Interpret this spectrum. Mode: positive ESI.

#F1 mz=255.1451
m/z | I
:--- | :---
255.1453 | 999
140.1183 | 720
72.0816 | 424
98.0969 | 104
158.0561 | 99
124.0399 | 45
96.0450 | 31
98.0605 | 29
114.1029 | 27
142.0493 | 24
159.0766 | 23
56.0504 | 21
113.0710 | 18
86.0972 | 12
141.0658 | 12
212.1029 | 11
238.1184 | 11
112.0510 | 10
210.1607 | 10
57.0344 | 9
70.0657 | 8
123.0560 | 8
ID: Ion formula C11H19N4O3+; adduct and structure open. Energy setting: 27.5.
Peaks: 72.0816 = C4H10N+ loss of C7H9N3O3 | 96.0450 = C5H6NO+ loss of C6H13N3O2 | 98.0605 = C5H8NO+ loss of C6H11N3O2 | 98.0969 = C6H12N+ loss of C5H7N3O3 | 124.0399 = C6H6NO2+ loss of C5H13N3O | 140.1183 = C7H14N3+ loss of C4H5NO3 | 158.0561 = C5H8N3O3+ loss of C6H11N | 255.1453 = C11H19N4O3+ precursor

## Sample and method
Species named by the depositors: Astragalus membranaceus
Acquired on: Q Exactive
Project: Reference metabolome of Astragalus membranaceus, several tissues, redundant spectra removed
